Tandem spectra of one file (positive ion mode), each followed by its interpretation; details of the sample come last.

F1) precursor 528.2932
VERY STRONG at m/z 510.2832 [C28H41NNaO6+], 528.2939 [precursor].
MEDIUM at m/z 99.0445 [C5H7O2+], 219.0989 [C11H16NaO3+], 359.1466 [C18H24NaO6+], 370.2358 [C21H33NNaO3+], 401.1947 [C21H30NaO6+], 454.2928 [C26H41NNaO4+].
WEAK at m/z 110.0969 [C7H12N+].
Ion formula probably C28H43NNaO7+. Estimated probability 0.68. Eluted at 6.1 min.

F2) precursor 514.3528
VERY STRONG at m/z 182.1542 [C11H20NO+].
STRONG at m/z 514.3536 [precursor].
MEDIUM at m/z 89.0603, 99.0446 [C5H7O2+], 133.0861.
WEAK at m/z 99.0810 [C6H11O+].
The ion is best explained as C31H48NO5+. Eluted at 6.4 min.

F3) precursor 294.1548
VERY STRONG at m/z 157.0496 [C7H9O4+].
MEDIUM at m/z 129.0184 [C5H5O4+], 133.0497 [C5H9O4+], 203.0914 [C9H15O5+].
WEAK at m/z 105.0187 [C3H5O4+].
[M+NH4]+ of Triethyl citrate (C12H20O7); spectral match. CCOC(=O)CC(O)(CC(=O)OCC)C(=O)OCC. Eluted at 6.7 min.

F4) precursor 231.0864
VERY STRONG at m/z 133.0497 [C5H9O4+], 157.0497 [C7H9O4+].
STRONG at m/z 105.0187 [C3H5O4+], 129.0184 [C5H5O4+].
MEDIUM at m/z 111.0080 [C5H3O3+], 115.0393 [C5H7O3+], 139.0027, 157.0140 [C6H5O5+].
WEAK at m/z 87.0082 [C3H3O3+].
Ion C10H15O6+, likely [M+H]+ of C10H14O6; structure open. Estimated probability 0.77. Eluted at 6.7 min.
Possible structures (probability): 5-ethoxy-3-ethoxycarbonyl-3-hydroxy-5-oxopentanoic acid, CCOC(=O)CC(O)(CC(=O)O)C(=O)OCC as [M+H-H2O]+, p=7%; CCOC(=O)CC(=O)CC(=O)C(=O)OCC as [M+H]+ (in silico), p=6%; CCOC(=O)CC(O)(CC(=O)OCC)C(=O)O as [M+H-H2O]+, p=5%; none of these, p=82%

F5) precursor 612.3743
VERY STRONG at m/z 104.1074 [C5H14NO+], 612.3749 [precursor].
STRONG at m/z 132.1021 [C6H14NO2+].
MEDIUM at m/z 86.0971 [C5H12N+], 594.3632 [C32H52NO9+].
Level 4: C32H54NO10+. Eluted at 6.7 min.

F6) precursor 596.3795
VERY STRONG at m/z 104.1074 [C5H14NO+], 596.3802 [precursor].
STRONG at m/z 132.1021 [C6H14NO2+].
WEAK at m/z 86.0969 [C5H12N+].
Level 4: C32H54NO9+. Eluted at 6.8 min.

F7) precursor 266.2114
VERY STRONG at m/z 266.2114 [precursor].
STRONG at m/z 81.0705 [C6H9+], 93.0704 [C7H9+], 95.0860 [C7H11+], 101.0602 [C5H9O2+], 107.0859 [C8H11+].
MEDIUM at m/z 79.0549 [C6H7+], 105.0703 [C8H9+], 119.0858 [C9H11+], 121.1015 [C9H13+], 123.0807 [C8H11O+], 133.1013 [C10H13+], 143.1067 [C8H15O2+], 147.1168 [C11H15+].
Ion formula C16H28NO2+; adduct and structure open. Estimated probability 1.00. Eluted at 6.9 min.

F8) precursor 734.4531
VERY STRONG at m/z 89.0603 [C4H9O2+], 99.0446 [C5H7O2+], 133.0861 [C6H13O3+].
MEDIUM at m/z 81.0705 [C6H9+], 87.0447 [C4H7O2+], 99.0809 [C6H11O+], 177.1117 [C8H17O4+], 215.1279 [C11H19O4+].
WEAK at m/z 117.0551 [C5H9O3+], 131.0703 [C6H11O3+], 143.1069 [C8H15O2+], 187.1333 [C10H19O3+], 259.1550 [C13H23O5+].
Ion C33H68NO16+, likely [M+NH4]+ of C33H64O16; structure open. Estimated probability 0.96. Eluted at 6.9 min.

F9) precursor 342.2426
VERY STRONG at m/z 342.2431 [precursor].
STRONG at m/z 164.1071 [C10H14NO+].
MEDIUM at m/z 124.0760 [C7H10NO+], 216.1382 [C14H18NO+], 324.2319 [C22H30NO+].
WEAK at m/z 109.1015 [C8H13+], 147.1168 [C11H15+], 154.1228 [C9H16NO+], 190.1231 [C12H16NO+], 261.1490, 279.1599, 289.1791, 307.1541, 325.1648.
Ion formula C22H32NO2+; adduct and structure open. Estimated probability 1.00. Eluted at 7.1 min.

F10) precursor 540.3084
VERY STRONG at m/z 146.0732, 540.3096 [precursor].
MEDIUM at m/z 110.0969 [C7H12N+], 522.2984 [C28H45NO6P+].
WEAK at m/z 93.0704 [C7H9+], 466.3093 [C26H45NO4P+], 486.3235.
Formula C28H46NO7P ([M+H]+), rings plus double bonds: 7. No structure assigned. Eluted at 7.3 min.

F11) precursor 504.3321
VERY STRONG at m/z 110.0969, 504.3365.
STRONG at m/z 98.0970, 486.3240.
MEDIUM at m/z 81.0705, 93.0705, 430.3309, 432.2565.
Unknown. Eluted at 7.5 min.

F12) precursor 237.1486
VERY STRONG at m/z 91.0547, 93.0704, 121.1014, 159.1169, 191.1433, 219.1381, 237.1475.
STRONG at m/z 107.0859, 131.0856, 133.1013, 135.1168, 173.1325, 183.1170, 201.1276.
No annotation. Eluted at 7.5 min.

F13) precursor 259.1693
VERY STRONG at m/z 259.1697 [precursor].
STRONG at m/z 81.0706 [C6H9+], 91.0548 [C7H7+], 95.0861 [C7H11+], 117.0702 [C9H9+], 131.0857 [C10H11+], 145.1013 [C11H13+], 157.1013 [C12H13+], 199.1481 [C15H19+], 223.1486 [C17H19+], 241.1587 [C17H21O+], 244.1280.
MEDIUM at m/z 197.1322 [C15H17+], 241.1222.
Ion formula C17H23O2+; adduct and structure open. Estimated probability 1.00. Eluted at 7.5 min.

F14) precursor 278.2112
VERY STRONG at m/z 278.2113 [precursor].
STRONG at m/z 81.0705 [C6H9+], 91.0547 [C7H7+], 93.0704 [C7H9+], 95.0860 [C7H11+], 105.0703 [C8H9+], 107.0859 [C8H11+], 109.1015 [C8H13+], 119.0858 [C9H11+], 121.1014 [C9H13+], 147.1168 [C11H15+], 260.2008 [C17H26NO+].
MEDIUM at m/z 79.0548 [C6H7+], 133.1012 [C10H13+].
Ion formula C17H28NO2+; adduct and structure open. Estimated probability 0.99. Eluted at 7.8 min.

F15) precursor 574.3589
VERY STRONG at m/z 104.1074 [C5H14NO+], 574.3595 [precursor].
STRONG at m/z 132.1021 [C6H14NO2+].
MEDIUM at m/z 146.0730.
WEAK at m/z 86.0971 [C5H12N+], 538.3389 [C29H48NO8+].
Ion C29H52NO10+; neutral C29H51NO10, RDBE 5; structure open. Eluted at 8.1 min.

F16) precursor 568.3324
VERY STRONG at m/z 99.0445 [C5H7O2+].
STRONG at m/z 89.0603 [C4H9O2+].
MEDIUM at m/z 81.0705 [C6H9+], 99.0809 [C6H11O+], 133.0861 [C6H13O3+], 357.1913.
WEAK at m/z 87.0446 [C4H7O2+].
Ion C26H50NO12+, likely [M+NH4]+ of C26H46O12; structure open. Estimated probability 0.98. Eluted at 8.3 min.

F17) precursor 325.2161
VERY STRONG at m/z 123.0807 [C8H11O+], 289.1823, 325.2181 [precursor].
STRONG at m/z 81.0705 [C6H9+], 93.0705 [C7H9+], 95.0861 [C7H11+], 107.0859 [C8H11+], 109.0651 [C7H9O+], 137.0597 [C8H9O2+], 139.0753 [C8H11O2+], 149.0963 [C10H13O+], 169.1013 [C13H13+], 261.1850 [C17H25O2+], 289.1433.
Ion formula C22H29O2+; adduct and structure open. Estimated probability 1.00. Eluted at 8.3 min.

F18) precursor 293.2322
VERY STRONG at m/z 85.1017 [C6H13+], 89.0602 [C4H9O2+].
MEDIUM at m/z 87.0445 [C4H7O2+], 117.0913 [C6H13O2+], 129.1274 [C8H17O+], 133.0860 [C6H13O3+], 275.1634.
WEAK at m/z 83.0861 [C6H11+], 95.0861 [C7H11+], 103.0758 [C5H11O2+], 107.0859 [C8H11+], 275.1999.
Ion C15H33O5+, likely [M+H]+ of C15H32O5; structure open. Likely class: Organooxygen compounds. Estimated probability 0.99. Eluted at 8.3 min.

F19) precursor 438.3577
VERY STRONG at m/z 420.3474 [C26H46NO3+].
STRONG at m/z 402.3374 [C26H44NO2+].
MEDIUM at m/z 110.0954, 112.1111, 266.1725, 294.2429 [C18H32NO2+], 370.2748, 384.3266 [C26H42NO+], 402.2979, 438.3557 [precursor].
WEAK at m/z 107.0846, 138.1277 [C9H16N+], 164.1436 [C11H18N+].
Ion C26H48NO4+, likely [M+H]+ of C26H47NO4; structure open. Estimated probability 0.97. Eluted at 8.5 min.
Possible structures for C26H47NO4 [M+H]+ (probability): CCCCCC(O)C=CC=C(CCCO)CCCCC1NC(C)CCCC1CC(=O)O (in silico), p=10%; CCCCCC(O)C=CC=C(CCCCC1NC(C)CCCC1CC=O)CC(O)CO (in silico), p=3%; none of these, p=87%

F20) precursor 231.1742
VERY STRONG at m/z 231.1744 [precursor].
STRONG at m/z 213.1638 [C16H21+].
MEDIUM at m/z 105.0703 [C8H9+], 129.0700 [C10H9+], 131.0857 [C10H11+], 133.1013 [C10H13+], 143.0856 [C11H11+], 145.1013 [C11H13+], 147.0805 [C10H11O+], 147.1169 [C11H15+], 157.1012 [C12H13+], 171.1169 [C13H15+], 185.1326 [C14H17+], 187.1481 [C14H19+].
Ion formula C16H23O+; adduct and structure open. Estimated probability 1.00. Eluted at 8.7 min.

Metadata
Source given for the study: environmental samples
Mass spectrometer: Q Exactive
Preparation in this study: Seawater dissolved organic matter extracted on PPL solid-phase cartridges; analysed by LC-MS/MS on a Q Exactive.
Setting: coastal survey (SMART)
Material: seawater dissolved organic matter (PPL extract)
Extract: PPL solid phase extraction
Title: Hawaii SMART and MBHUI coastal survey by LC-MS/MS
